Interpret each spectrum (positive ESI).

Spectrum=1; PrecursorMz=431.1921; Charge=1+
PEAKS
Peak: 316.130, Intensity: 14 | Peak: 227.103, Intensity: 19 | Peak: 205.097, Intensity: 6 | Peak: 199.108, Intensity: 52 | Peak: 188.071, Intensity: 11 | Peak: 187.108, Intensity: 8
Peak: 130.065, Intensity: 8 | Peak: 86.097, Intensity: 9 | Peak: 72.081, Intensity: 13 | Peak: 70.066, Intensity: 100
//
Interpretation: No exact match. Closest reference: Neogen, CCC(C)C(N)C(=O)NC(CCC(=O)O)C(=O)NC(Cc1c[nH]c2ccccc12)C(=O)O ([M+H]+ 447.2238), shifted by -16.0313 (-CH4). That gives C21H26N4O6 ([M+H]+). The scaffold is a hypothesis. RT 542 s.
Assigned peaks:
  316.130 = C16H18N3O4+
  227.103 = C10H15N2O4+
  205.097 = C11H13N2O2+
  199.108 = C9H15N2O3+
  188.071 = C11H10NO2+
  130.065 = C9H8N+
  86.097 = C5H12N+
  70.066 = C4H8N+

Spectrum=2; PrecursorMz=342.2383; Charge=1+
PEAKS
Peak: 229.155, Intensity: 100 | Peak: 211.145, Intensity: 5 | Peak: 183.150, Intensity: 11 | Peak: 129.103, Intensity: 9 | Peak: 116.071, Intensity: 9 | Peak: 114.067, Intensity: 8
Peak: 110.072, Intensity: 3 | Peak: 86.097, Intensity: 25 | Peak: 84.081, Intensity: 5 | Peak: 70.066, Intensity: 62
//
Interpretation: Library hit: diprotin A; C17H31N3O4; [M+H]+; C(NC(=O)C1CCCN1C(=O)C(N)C(C)CC)(C(=O)O)C(C)CC. Stereochemistry is not determined. Class: Organic acids and derivatives > Carboxylic acids and derivatives. RT 544 s.
Assigned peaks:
  229.155 = C11H21N2O3+
  211.145 = C11H19N2O2+
  183.150 = C10H19N2O+
  129.103 = C6H13N2O+
  116.071 = C5H10NO2+
  86.097 = C5H12N+
  84.081 = C5H10N+
  70.066 = C4H8N+

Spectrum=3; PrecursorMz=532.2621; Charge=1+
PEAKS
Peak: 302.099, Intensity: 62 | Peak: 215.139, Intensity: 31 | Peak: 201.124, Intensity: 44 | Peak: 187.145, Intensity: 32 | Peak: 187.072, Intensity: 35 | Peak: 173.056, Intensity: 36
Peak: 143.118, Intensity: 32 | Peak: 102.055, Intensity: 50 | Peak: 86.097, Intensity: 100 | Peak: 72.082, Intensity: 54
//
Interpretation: Likely formula C22H37N5O10 ([M+H]+, ion C22H38N5O10+). (p = 0.99). RT 547 s.
Assigned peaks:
  302.099 = C11H16N3O7+
  215.139 = C10H19N2O3+
  201.124 = C9H17N2O3+
  187.145 = C9H19N2O2+
  187.072 = C7H11N2O4+
  173.056 = C6H9N2O4+
  143.118 = C7H15N2O+
  102.055 = C4H8NO2+
  86.097 = C5H12N+
  72.082 = C4H10N+

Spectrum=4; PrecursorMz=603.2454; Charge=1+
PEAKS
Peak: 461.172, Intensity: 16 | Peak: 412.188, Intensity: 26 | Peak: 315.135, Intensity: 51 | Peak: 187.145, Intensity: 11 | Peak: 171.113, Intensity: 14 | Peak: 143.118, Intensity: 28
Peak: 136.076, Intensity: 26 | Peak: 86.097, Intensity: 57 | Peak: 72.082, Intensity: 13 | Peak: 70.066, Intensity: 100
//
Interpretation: Likely formula C32H34N4O8 ([M+H]+, ion C32H35N4O8+). Class: Carboxylic acids and derivatives. (p = 0.95). RT 547 s.
Assigned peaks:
  461.172 = C26H25N2O6+
  412.188 = C22H26N3O5+
  315.135 = C17H19N2O4+
  187.145 = C9H19N2O2+
  171.113 = C8H15N2O2+
  143.118 = C7H15N2O+
  136.076 = C8H10NO+
  86.097 = C5H12N+
  72.082 = C4H10N+
  70.066 = C4H8N+

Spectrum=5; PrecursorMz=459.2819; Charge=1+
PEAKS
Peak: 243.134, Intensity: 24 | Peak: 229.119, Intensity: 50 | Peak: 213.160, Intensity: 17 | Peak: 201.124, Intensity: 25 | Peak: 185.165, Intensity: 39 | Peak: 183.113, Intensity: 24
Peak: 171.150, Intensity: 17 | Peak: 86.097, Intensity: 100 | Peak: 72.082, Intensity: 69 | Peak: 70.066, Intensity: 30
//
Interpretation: Ion formula C21H39N4O7+; adduct and structure open. Class: Polypeptides. (p = 1.00). RT 547 s.
Assigned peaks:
  243.134 = C11H19N2O4+
  229.119 = C10H17N2O4+
  213.160 = C11H21N2O2+
  201.124 = C9H17N2O3+
  185.165 = C10H21N2O+
  183.113 = C9H15N2O2+
  171.150 = C9H19N2O+
  86.097 = C5H12N+
  72.082 = C4H10N+
  70.066 = C4H8N+

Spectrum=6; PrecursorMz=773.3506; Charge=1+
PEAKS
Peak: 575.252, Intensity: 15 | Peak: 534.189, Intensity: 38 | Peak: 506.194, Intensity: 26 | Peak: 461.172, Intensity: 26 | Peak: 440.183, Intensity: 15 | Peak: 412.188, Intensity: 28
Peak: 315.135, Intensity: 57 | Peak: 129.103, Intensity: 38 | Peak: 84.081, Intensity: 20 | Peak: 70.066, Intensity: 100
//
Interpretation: Likely formula C40H48N6O10 ([M+H]+, ion C40H49N6O10+). (p = 0.93). RT 548 s.
Assigned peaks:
  534.189 = C28H28N3O8+
  506.194 = C27H28N3O7+
  440.183 = C23H26N3O6+
  412.188 = C22H26N3O5+
  315.135 = C17H19N2O4+
  129.103 = C6H13N2O+
  84.081 = C5H10N+
  70.066 = C4H8N+

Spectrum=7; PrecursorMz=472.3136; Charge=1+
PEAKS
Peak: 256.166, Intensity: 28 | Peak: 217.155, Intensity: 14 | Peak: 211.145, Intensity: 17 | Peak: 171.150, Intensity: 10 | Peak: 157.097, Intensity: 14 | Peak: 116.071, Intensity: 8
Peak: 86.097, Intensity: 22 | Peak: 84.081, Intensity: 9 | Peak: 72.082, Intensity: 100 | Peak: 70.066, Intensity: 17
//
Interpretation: Likely formula C22H41N5O6 ([M+H]+, ion C22H42N5O6+). Class: Polypeptides. (p = 0.98). RT 548 s.
Assigned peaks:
  256.166 = C12H22N3O3+
  217.155 = C10H21N2O3+
  211.145 = C11H19N2O2+
  171.150 = C9H19N2O+
  157.097 = C7H13N2O2+
  116.071 = C5H10NO2+
  86.097 = C5H12N+
  84.081 = C5H10N+
  72.082 = C4H10N+
  70.066 = C4H8N+

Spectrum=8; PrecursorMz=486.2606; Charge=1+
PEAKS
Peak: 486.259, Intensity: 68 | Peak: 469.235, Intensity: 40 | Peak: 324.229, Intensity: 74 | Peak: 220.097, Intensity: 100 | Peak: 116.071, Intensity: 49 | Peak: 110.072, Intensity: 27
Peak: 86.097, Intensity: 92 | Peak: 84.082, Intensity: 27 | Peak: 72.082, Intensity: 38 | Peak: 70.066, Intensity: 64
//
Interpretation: Likely formula C26H35N3O6 ([M+H]+, ion C26H36N3O6+). (p = 0.98). RT 549 s.
Assigned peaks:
  486.259 = C26H36N3O6+ (precursor)
  469.235 = C26H33N2O6+
  324.229 = C17H30N3O3+
  220.097 = C12H14NO3+
  116.071 = C5H10NO2+
  110.072 = C5H8N3+
  86.097 = C5H12N+
  84.082 = C5H10N+
  72.082 = C4H10N+
  70.066 = C4H8N+

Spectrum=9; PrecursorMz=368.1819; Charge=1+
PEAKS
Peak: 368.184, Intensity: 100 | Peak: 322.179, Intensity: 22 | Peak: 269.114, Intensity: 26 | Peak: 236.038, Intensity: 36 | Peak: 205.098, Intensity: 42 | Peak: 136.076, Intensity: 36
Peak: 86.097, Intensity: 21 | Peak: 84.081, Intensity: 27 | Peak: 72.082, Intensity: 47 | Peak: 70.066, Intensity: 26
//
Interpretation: Likely formula C17H25N3O6 ([M+H]+, ion C17H26N3O6+). (p = 0.95). RT 549 s.
Assigned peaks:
  368.184 = C17H26N3O6+ (precursor)
  322.179 = C16H24N3O4+
  269.114 = C12H17N2O5+
  205.098 = C11H13N2O2+
  136.076 = C8H10NO+
  86.097 = C5H12N+
  84.081 = C5H10N+
  72.082 = C4H10N+
  70.066 = C4H8N+

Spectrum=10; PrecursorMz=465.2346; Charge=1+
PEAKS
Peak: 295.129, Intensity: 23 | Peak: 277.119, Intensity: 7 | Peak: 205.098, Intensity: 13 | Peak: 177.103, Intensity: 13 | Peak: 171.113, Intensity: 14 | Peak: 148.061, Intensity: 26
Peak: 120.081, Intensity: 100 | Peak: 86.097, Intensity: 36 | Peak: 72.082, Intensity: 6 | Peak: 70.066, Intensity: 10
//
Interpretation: Likely formula C22H32N4O7 ([M+H]+, ion C22H33N4O7+). Class: Polypeptides. (p = 0.97). RT 551 s.
Ranked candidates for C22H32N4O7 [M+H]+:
  CC(C)CC(NC(=O)CN)C(=O)NC(Cc1ccccc1)C(=O)NC(CCC(=O)O)C(=O)O (in silico), p=0.16
  CCC(C)C(NC(=O)CN)C(=O)NC(Cc1ccccc1)C(=O)NC(CCC(=O)O)C(=O)O (in silico), p=0.04
  none of these, p=0.80
Assigned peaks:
  295.129 = C14H19N2O5+
  277.119 = C14H17N2O4+
  205.098 = C11H13N2O2+
  177.103 = C10H13N2O+
  171.113 = C8H15N2O2+
  148.061 = C5H10NO4+
  120.081 = C8H10N+
  86.097 = C5H12N+
  72.082 = C4H10N+
  70.066 = C4H8N+

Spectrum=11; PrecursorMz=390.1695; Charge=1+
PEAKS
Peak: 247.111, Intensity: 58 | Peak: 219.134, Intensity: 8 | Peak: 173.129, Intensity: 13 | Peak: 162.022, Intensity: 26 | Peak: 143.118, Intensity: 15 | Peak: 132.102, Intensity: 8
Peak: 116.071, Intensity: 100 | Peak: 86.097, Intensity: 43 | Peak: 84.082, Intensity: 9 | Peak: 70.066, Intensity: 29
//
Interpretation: Likely formula C16H27N3O6S ([M+H]+, ion C16H28N3O6S+). (p = 0.95). RT 551 s.
Assigned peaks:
  247.111 = C10H19N2O3S+
  219.134 = C9H19N2O4+
  173.129 = C8H17N2O2+
  162.022 = C5H8NO3S+
  143.118 = C7H15N2O+
  132.102 = C6H14NO2+
  116.071 = C5H10NO2+
  86.097 = C5H12N+
  84.082 = C5H10N+
  70.066 = C4H8N+

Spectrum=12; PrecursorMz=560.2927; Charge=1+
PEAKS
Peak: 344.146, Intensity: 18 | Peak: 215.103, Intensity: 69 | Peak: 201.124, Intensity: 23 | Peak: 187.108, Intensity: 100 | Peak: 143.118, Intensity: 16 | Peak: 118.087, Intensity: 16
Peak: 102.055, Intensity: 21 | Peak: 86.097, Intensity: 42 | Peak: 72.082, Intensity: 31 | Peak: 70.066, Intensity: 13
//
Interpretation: Likely formula C24H41N5O10 ([M+H]+, ion C24H42N5O10+). (p = 0.99). RT 552 s.
Assigned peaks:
  344.146 = C14H22N3O7+
  215.103 = C9H15N2O4+
  201.124 = C9H17N2O3+
  187.108 = C8H15N2O3+
  143.118 = C7H15N2O+
  118.087 = C5H12NO2+
  102.055 = C4H8NO2+
  86.097 = C5H12N+
  72.082 = C4H10N+
  70.066 = C4H8N+

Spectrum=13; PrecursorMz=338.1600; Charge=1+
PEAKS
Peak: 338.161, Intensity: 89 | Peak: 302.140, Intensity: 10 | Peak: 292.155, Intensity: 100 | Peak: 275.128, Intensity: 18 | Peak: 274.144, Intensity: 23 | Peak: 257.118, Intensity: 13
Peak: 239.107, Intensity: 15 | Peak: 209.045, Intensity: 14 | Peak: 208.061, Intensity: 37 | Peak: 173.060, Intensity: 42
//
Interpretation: Likely formula C17H23NO6 ([M+H]+, ion C17H24NO6+). (p = 0.88). RT 552 s.
Assigned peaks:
  338.161 = C17H24NO6+ (precursor)
  302.140 = C17H20NO4+
  292.155 = C16H22NO4+
  275.128 = C16H19O4+
  274.144 = C16H20NO3+
  257.118 = C16H17O3+
  239.107 = C16H15O2+
  209.045 = C10H9O5+
  208.061 = C10H10NO4+
  173.060 = C11H9O2+

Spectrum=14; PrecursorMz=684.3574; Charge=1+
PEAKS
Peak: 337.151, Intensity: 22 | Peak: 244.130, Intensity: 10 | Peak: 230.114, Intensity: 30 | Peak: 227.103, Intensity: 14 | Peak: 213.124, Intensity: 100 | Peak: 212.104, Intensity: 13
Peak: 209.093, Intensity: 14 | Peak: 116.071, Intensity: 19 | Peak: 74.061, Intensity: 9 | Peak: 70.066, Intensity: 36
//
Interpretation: Likely formula C30H49N7O11 ([M+H]+, ion C30H50N7O11+). Class: Carboxylic acids and derivatives. (p = 0.93). RT 552 s.
Assigned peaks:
  244.130 = C10H18N3O4+
  230.114 = C9H16N3O4+
  227.103 = C10H15N2O4+
  213.124 = C10H17N2O3+
  212.104 = C9H14N3O3+
  209.093 = C10H13N2O3+
  116.071 = C5H10NO2+
  74.061 = C3H8NO+
  70.066 = C4H8N+

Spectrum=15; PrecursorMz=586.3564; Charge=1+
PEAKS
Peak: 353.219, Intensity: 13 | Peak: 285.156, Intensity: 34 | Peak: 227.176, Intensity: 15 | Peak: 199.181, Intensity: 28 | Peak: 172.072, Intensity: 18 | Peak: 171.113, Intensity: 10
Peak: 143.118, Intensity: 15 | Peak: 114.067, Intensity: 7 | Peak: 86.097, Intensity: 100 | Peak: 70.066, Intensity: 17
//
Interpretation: Likely formula C26H47N7O8 ([M+H]+, ion C26H48N7O8+). Class: Polypeptides. (p = 0.98). RT 553 s.
Assigned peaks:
  227.176 = C12H23N2O2+
  199.181 = C11H23N2O+
  172.072 = C6H10N3O3+
  171.113 = C8H15N2O2+
  143.118 = C7H15N2O+
  114.067 = C4H8N3O+
  86.097 = C5H12N+
  70.066 = C4H8N+

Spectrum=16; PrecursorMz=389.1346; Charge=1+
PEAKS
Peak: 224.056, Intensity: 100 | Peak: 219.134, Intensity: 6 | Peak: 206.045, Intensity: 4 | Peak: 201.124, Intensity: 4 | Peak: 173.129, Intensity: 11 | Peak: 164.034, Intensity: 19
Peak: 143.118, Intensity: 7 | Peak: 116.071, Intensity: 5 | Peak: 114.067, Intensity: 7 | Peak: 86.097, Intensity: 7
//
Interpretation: Likely formula C19H20N2O7 ([M+H]+, ion C19H21N2O7+). Class: Carboxylic acids and derivatives. (p = 0.91). RT 554 s.
Assigned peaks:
  224.056 = C10H10NO5+
  164.034 = C8H6NO3+
  143.118 = C7H15N2O+
  116.071 = C5H10NO2+
  86.097 = C5H12N+

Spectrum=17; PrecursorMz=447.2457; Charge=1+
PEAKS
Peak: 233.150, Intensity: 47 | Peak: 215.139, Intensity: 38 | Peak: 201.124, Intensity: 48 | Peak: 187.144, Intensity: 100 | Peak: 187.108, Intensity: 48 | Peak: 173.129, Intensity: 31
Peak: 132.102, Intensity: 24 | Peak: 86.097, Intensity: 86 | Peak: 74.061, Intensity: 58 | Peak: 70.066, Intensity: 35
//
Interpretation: Likely formula C19H34N4O8 ([M+H]+, ion C19H35N4O8+). (p = 0.97). RT 555 s.
Assigned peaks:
  233.150 = C10H21N2O4+
  215.139 = C10H19N2O3+
  201.124 = C9H17N2O3+
  187.144 = C9H19N2O2+
  187.108 = C8H15N2O3+
  173.129 = C8H17N2O2+
  132.102 = C6H14NO2+
  86.097 = C5H12N+
  74.061 = C3H8NO+
  70.066 = C4H8N+

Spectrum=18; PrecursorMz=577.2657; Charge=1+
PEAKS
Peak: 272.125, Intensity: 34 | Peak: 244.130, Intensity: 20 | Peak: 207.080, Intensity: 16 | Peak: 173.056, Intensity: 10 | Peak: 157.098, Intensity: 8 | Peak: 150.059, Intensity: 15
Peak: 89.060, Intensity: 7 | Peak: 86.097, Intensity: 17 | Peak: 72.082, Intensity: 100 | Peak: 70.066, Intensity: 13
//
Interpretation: Ion formula C23H41N6O9S+; adduct and structure open. (p = 0.93). RT 556 s.
Assigned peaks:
  272.125 = C11H18N3O5+
  244.130 = C10H18N3O4+
  173.056 = C6H9N2O4+
  157.098 = C7H13N2O2+
  150.059 = C5H12NO2S+
  89.060 = C4H9O2+
  86.097 = C5H12N+
  72.082 = C4H10N+
  70.066 = C4H8N+

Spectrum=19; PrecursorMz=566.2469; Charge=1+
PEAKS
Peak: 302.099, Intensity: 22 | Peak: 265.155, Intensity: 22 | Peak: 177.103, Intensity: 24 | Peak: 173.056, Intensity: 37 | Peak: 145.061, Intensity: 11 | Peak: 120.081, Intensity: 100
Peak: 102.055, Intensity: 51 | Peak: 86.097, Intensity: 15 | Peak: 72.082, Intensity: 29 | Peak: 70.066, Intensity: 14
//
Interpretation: Ion formula C25H36N5O10+; adduct and structure open. (p = 0.99). RT 558 s.
Assigned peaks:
  265.155 = C14H21N2O3+
  177.103 = C10H13N2O+
  173.056 = C6H9N2O4+
  145.061 = C5H9N2O3+
  120.081 = C8H10N+
  102.055 = C4H8NO2+
  86.097 = C5H12N+
  72.082 = C4H10N+
  70.066 = C4H8N+

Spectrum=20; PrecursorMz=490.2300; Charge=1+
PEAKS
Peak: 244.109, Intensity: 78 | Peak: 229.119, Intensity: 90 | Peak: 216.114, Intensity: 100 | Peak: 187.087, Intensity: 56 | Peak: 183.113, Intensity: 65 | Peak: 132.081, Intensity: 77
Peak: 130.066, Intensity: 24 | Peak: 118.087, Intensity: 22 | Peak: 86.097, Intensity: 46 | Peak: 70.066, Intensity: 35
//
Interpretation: Likely formula C23H31N5O7 ([M+H]+, ion C23H32N5O7+). (p = 0.99). RT 560 s.
Assigned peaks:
  244.109 = C13H14N3O2+
  229.119 = C10H17N2O4+
  216.114 = C12H14N3O+
  187.087 = C11H11N2O+
  183.113 = C9H15N2O2+
  132.081 = C9H10N+
  130.066 = C9H8N+
  118.087 = C5H12NO2+
  86.097 = C5H12N+
  70.066 = C4H8N+

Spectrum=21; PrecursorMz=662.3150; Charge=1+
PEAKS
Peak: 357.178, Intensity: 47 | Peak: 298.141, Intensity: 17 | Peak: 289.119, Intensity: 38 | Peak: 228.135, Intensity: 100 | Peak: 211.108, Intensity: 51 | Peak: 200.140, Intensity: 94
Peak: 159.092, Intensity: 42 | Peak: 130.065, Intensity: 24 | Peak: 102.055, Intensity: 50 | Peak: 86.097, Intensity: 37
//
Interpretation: Likely formula C30H43N7O10 ([M+H]+, ion C30H44N7O10+). Class: Polypeptides. (p = 0.98). RT 560 s.
Ranked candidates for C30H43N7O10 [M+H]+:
  CC(C)CC(NC(=O)C(N)CC(N)=O)C(=O)NC(CCC(=O)O)C(=O)NC(Cc1c[nH]c2ccccc12)C(=O)NC(C(=O)O)C(C)O (in silico), p=0.15
  none of these, p=0.85
Assigned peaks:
  298.141 = C13H20N3O5+
  289.119 = C15H17N2O4+
  228.135 = C10H18N3O3+
  211.108 = C10H15N2O3+
  200.140 = C9H18N3O2+
  159.092 = C10H11N2+
  130.065 = C9H8N+
  102.055 = C4H8NO2+
  86.097 = C5H12N+

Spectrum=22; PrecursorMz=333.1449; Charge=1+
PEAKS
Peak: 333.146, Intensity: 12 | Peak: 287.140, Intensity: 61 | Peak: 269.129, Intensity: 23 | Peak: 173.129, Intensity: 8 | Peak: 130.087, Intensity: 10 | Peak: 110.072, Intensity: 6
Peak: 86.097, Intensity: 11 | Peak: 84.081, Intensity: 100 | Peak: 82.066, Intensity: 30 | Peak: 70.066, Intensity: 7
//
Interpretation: Ion C17H21N2O5+; neutral C17H20N2O5, RDBE 9; structure open. RT 561 s.
Assigned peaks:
  333.146 = C17H21N2O5+ (precursor)
  287.140 = C16H19N2O3+
  269.129 = C16H17N2O2+
  130.087 = C6H12NO2+
  86.097 = C5H12N+
  84.081 = C5H10N+
  82.066 = C5H8N+
  70.066 = C4H8N+

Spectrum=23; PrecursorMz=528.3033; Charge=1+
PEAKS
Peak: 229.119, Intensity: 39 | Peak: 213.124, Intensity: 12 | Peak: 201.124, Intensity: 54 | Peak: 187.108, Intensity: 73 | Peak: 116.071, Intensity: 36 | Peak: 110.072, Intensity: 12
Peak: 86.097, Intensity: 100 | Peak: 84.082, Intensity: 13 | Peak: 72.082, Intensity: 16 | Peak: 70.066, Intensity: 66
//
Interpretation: Likely formula C24H41N5O8 ([M+H]+, ion C24H42N5O8+). Class: Polypeptides. (p = 0.93). RT 562 s.
Assigned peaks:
  229.119 = C10H17N2O4+
  213.124 = C10H17N2O3+
  201.124 = C9H17N2O3+
  187.108 = C8H15N2O3+
  116.071 = C5H10NO2+
  110.072 = C5H8N3+
  86.097 = C5H12N+
  84.082 = C5H10N+
  72.082 = C4H10N+
  70.066 = C4H8N+

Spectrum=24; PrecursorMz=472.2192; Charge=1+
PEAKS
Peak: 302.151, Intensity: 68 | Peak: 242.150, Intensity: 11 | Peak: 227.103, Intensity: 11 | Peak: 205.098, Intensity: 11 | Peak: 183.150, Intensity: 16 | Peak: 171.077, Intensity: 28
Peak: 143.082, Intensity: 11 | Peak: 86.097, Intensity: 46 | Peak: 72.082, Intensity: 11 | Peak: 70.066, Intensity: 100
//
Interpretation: Likely formula C23H29N5O6 ([M+H]+, ion C23H30N5O6+). (p = 0.97). RT 563 s.
Assigned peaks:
  302.151 = C16H20N3O3+
  242.150 = C11H20N3O3+
  227.103 = C10H15N2O4+
  205.098 = C11H13N2O2+
  183.150 = C10H19N2O+
  171.077 = C7H11N2O3+
  143.082 = C6H11N2O2+
  86.097 = C5H12N+
  72.082 = C4H10N+
  70.066 = C4H8N+

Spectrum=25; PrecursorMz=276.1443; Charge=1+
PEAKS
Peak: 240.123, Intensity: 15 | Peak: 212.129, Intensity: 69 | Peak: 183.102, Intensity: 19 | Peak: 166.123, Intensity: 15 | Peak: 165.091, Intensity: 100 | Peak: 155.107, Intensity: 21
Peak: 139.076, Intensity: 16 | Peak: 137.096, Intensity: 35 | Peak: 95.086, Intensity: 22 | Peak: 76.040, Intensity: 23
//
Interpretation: Likely formula C12H21NO6 ([M+H]+, ion C12H22NO6+). Class: Carboxylic acids and derivatives. (p = 0.99). RT 563 s.
Assigned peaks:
  240.123 = C12H18NO4+
  212.129 = C11H18NO3+
  183.102 = C10H15O3+
  166.123 = C10H16NO+
  165.091 = C10H13O2+
  155.107 = C9H15O2+
  139.076 = C8H11O2+
  137.096 = C9H13O+
  95.086 = C7H11+
  76.040 = C2H6NO2+

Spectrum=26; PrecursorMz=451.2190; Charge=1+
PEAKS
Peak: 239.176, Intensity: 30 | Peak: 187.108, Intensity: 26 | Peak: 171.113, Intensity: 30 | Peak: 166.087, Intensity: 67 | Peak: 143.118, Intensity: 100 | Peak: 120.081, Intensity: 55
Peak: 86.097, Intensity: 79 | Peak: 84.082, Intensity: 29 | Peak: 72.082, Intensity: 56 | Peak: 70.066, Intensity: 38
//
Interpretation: Likely formula C21H30N4O7 ([M+H]+, ion C21H31N4O7+). (p = 0.99). RT 564 s.
Assigned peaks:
  239.176 = C13H23N2O2+
  187.108 = C8H15N2O3+
  171.113 = C8H15N2O2+
  166.087 = C9H12NO2+
  143.118 = C7H15N2O+
  120.081 = C8H10N+
  86.097 = C5H12N+
  84.082 = C5H10N+
  72.082 = C4H10N+
  70.066 = C4H8N+

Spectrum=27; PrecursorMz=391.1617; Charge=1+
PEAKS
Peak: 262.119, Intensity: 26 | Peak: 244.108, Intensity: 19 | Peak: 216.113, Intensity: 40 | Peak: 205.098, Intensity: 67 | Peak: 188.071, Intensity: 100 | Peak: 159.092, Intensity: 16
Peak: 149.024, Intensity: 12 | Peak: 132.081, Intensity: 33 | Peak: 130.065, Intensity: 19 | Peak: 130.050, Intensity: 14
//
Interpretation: Likely formula C18H22N4O6 ([M+H]+, ion C18H23N4O6+). (p = 0.99). RT 564 s.
Ranked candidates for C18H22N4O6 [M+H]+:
  NC(CCC(=O)NCC(=O)NC(Cc1c[nH]c2ccccc12)C(=O)O)C(=O)O (in silico), p=0.09
  NC(CCC(=O)O)C(=O)NCC(=O)NC(Cc1c[nH]c2ccccc12)C(=O)O, p=0.06
  NCC(=O)NC(Cc1c[nH]c2ccccc12)C(=O)NC(CCC(=O)O)C(=O)O, p=0.04
  NCC(=O)NC(CCC(=O)O)C(=O)NC(Cc1c[nH]c2ccccc12)C(=O)O, p=0.03
  none of these, p=0.78
Assigned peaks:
  262.119 = C13H16N3O3+
  244.108 = C13H14N3O2+
  216.113 = C12H14N3O+
  205.098 = C11H13N2O2+
  188.071 = C11H10NO2+
  159.092 = C10H11N2+
  149.024 = C8H5O3+
  132.081 = C9H10N+
  130.065 = C9H8N+
  130.050 = C5H8NO3+

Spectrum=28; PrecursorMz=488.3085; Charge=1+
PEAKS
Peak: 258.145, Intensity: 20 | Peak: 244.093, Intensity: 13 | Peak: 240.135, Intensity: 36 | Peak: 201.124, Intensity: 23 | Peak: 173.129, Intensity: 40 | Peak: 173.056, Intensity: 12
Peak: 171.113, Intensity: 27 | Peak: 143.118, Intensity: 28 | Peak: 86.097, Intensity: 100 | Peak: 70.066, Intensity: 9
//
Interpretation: Likely formula C22H41N5O7 ([M+H]+, ion C22H42N5O7+). (p = 0.98). RT 564 s.
Assigned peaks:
  258.145 = C11H20N3O4+
  244.093 = C9H14N3O5+
  240.135 = C11H18N3O3+
  201.124 = C9H17N2O3+
  173.129 = C8H17N2O2+
  173.056 = C6H9N2O4+
  171.113 = C8H15N2O2+
  143.118 = C7H15N2O+
  86.097 = C5H12N+
  70.066 = C4H8N+

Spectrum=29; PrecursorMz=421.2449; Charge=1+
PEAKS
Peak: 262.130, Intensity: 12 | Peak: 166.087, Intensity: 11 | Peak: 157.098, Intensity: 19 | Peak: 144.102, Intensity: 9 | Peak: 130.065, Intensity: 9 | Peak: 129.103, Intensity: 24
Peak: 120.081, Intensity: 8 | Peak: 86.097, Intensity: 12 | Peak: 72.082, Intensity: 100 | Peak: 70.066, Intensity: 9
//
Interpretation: Likely formula C21H32N4O5 ([M+H]+, ion C21H33N4O5+). Class: Polypeptides. (p = 0.98). RT 565 s.
Assigned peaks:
  166.087 = C9H12NO2+
  157.098 = C7H13N2O2+
  144.102 = C7H14NO2+
  130.065 = C9H8N+
  129.103 = C6H13N2O+
  120.081 = C8H10N+
  86.097 = C5H12N+
  72.082 = C4H10N+
  70.066 = C4H8N+

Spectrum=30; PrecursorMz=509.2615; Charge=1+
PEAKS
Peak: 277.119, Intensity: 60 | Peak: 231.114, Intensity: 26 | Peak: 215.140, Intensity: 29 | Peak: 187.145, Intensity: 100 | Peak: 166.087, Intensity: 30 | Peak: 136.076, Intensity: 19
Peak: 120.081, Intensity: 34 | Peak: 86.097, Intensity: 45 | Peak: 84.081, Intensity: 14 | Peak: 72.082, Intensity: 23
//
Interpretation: Likely formula C24H36N4O8 ([M+H]+, ion C24H37N4O8+). (p = 0.92). RT 565 s.
Assigned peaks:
  277.119 = C14H17N2O4+
  231.114 = C13H15N2O2+
  215.140 = C10H19N2O3+
  187.145 = C9H19N2O2+
  166.087 = C9H12NO2+
  136.076 = C8H10NO+
  120.081 = C8H10N+
  86.097 = C5H12N+
  84.081 = C5H10N+
  72.082 = C4H10N+

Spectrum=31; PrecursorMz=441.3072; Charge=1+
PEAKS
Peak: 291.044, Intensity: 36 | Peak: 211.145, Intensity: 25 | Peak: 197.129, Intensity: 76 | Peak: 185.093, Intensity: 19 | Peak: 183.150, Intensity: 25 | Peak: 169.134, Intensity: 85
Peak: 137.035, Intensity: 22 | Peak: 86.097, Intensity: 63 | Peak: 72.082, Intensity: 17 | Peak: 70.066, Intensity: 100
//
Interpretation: Likely formula C22H40N4O5 ([M+H]+, ion C22H41N4O5+). (p = 0.97). RT 569 s.
Assigned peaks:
  211.145 = C11H19N2O2+
  197.129 = C10H17N2O2+
  185.093 = C8H13N2O3+
  183.150 = C10H19N2O+
  169.134 = C9H17N2O+
  137.035 = C6H5N2O2+
  86.097 = C5H12N+
  72.082 = C4H10N+
  70.066 = C4H8N+

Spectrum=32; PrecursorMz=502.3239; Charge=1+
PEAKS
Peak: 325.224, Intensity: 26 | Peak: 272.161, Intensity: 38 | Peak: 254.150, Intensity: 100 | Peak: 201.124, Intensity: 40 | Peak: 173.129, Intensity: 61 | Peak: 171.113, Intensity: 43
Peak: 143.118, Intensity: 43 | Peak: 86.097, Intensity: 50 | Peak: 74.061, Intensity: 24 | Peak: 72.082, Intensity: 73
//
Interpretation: Likely formula C23H43N5O7 ([M+H]+, ion C23H44N5O7+). Class: Polypeptides. (p = 0.97). RT 569 s.
Assigned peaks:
  272.161 = C12H22N3O4+
  254.150 = C12H20N3O3+
  201.124 = C9H17N2O3+
  173.129 = C8H17N2O2+
  171.113 = C8H15N2O2+
  143.118 = C7H15N2O+
  86.097 = C5H12N+
  74.061 = C3H8NO+
  72.082 = C4H10N+

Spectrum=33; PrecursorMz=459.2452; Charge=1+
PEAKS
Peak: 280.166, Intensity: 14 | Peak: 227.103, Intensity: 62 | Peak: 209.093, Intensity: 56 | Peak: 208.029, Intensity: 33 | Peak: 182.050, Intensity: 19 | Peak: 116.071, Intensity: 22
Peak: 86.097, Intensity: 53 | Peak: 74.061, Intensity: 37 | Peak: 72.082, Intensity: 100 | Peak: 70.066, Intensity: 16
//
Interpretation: Likely formula C20H34N4O8 ([M+H]+, ion C20H35N4O8+). (p = 0.98). RT 570 s.
Ranked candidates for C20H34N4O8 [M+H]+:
  CC(=O)NC(C(=O)NC(C(=O)NC(C(=O)N1CCCC1C(=O)O)C(C)C)C(C)O)C(C)O (in silico), p=0.18
  none of these, p=0.82
Assigned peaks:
  280.166 = C14H22N3O3+
  227.103 = C10H15N2O4+
  209.093 = C10H13N2O3+
  116.071 = C5H10NO2+
  86.097 = C5H12N+
  74.061 = C3H8NO+
  72.082 = C4H10N+
  70.066 = C4H8N+

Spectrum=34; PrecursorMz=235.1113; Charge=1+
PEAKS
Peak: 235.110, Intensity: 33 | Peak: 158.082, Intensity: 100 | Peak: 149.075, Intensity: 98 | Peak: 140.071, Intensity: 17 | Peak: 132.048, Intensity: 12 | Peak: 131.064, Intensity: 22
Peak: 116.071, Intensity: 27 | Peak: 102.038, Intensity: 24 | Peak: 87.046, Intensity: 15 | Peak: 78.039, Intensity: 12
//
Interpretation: Likely formula C9H18N2O3S ([M+H]+, ion C9H19N2O3S+). (p = 0.93). RT 574 s.
Ranked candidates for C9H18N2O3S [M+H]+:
  CC(O)CC(=O)NCCC(=O)NCCS (in silico), p=0.13
  none of these, p=0.87
Assigned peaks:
  235.110 = C9H19N2O3S+ (precursor)
  158.082 = C7H12NO3+
  149.075 = C5H13N2OS+
  140.071 = C7H10NO2+
  132.048 = C5H10NOS+
  131.064 = C5H11N2S+
  116.071 = C5H10NO2+
  102.038 = C4H8NS+

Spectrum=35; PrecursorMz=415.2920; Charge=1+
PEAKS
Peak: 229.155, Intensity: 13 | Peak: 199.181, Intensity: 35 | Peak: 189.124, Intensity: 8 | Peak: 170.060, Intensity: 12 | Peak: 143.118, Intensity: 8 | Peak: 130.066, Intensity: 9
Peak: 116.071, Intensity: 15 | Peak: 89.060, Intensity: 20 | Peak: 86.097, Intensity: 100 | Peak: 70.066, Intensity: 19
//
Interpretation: Likely formula C20H38N4O5 ([M+H]+, ion C20H39N4O5+). (p = 0.96). RT 584 s.
Assigned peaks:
  229.155 = C11H21N2O3+
  199.181 = C11H23N2O+
  189.124 = C8H17N2O3+
  170.060 = C11H8NO+
  143.118 = C7H15N2O+
  130.066 = C9H8N+
  116.071 = C5H10NO2+
  86.097 = C5H12N+
  70.066 = C4H8N+

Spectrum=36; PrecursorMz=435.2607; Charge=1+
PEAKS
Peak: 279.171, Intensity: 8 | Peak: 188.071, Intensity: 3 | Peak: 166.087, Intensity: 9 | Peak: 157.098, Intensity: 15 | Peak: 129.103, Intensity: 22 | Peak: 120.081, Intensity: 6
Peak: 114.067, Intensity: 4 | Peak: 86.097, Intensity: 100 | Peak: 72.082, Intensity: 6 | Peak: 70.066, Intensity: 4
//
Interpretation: Likely formula C22H34N4O5 ([M+H]+, ion C22H35N4O5+). Class: Polypeptides. (p = 0.97). RT 585 s.
Ranked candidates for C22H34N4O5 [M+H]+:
  CC(C)CC(NC(=O)CNC(=O)C(N)C(C)C)C(=O)NC(Cc1ccccc1)C(=O)O (in silico), p=0.14
  none of these, p=0.86
Assigned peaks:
  279.171 = C15H23N2O3+
  166.087 = C9H12NO2+
  157.098 = C7H13N2O2+
  129.103 = C6H13N2O+
  120.081 = C8H10N+
  86.097 = C5H12N+
  72.082 = C4H10N+
  70.066 = C4H8N+

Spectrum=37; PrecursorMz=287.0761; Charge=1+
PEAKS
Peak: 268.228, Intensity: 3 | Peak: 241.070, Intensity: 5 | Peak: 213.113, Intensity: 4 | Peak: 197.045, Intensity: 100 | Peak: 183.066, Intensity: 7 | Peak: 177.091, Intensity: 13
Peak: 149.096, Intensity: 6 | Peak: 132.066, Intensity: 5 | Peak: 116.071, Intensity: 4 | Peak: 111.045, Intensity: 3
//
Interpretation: Likely formula C12H14O8 ([M+H]+, ion C12H15O8+). (p = 0.76). RT 586 s.
Assigned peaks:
  197.045 = C9H9O5+
  183.066 = C9H11O4+

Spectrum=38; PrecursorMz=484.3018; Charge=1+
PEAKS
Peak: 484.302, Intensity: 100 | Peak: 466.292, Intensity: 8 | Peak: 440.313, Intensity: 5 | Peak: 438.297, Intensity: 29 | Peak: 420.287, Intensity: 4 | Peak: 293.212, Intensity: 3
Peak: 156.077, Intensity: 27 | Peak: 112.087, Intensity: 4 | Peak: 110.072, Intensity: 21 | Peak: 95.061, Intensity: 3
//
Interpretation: Ion formula probably C24H42N3O7+. Another ion of the same compound would help confirm this. (p = 0.73). RT 589 s.
Assigned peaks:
  484.302 = C24H42N3O7+ (precursor)
  466.292 = C24H40N3O6+
  440.313 = C23H42N3O5+
  438.297 = C23H40N3O5+
  420.287 = C23H38N3O4+
  293.212 = C18H29O3+
  156.077 = C6H10N3O2+
  112.087 = C5H10N3+
  110.072 = C5H8N3+
  95.061 = C5H7N2+

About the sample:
Source: Mus musculus
Mass spectrometer: Q-Exactive
Study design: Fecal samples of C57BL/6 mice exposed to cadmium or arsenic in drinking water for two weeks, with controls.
Sample metadata: method: nanoLC Q-Exactive positive DDA; time: 2 weeks exposure; strain: C57BL/6; medium: drinking water; material: feces
Dataset: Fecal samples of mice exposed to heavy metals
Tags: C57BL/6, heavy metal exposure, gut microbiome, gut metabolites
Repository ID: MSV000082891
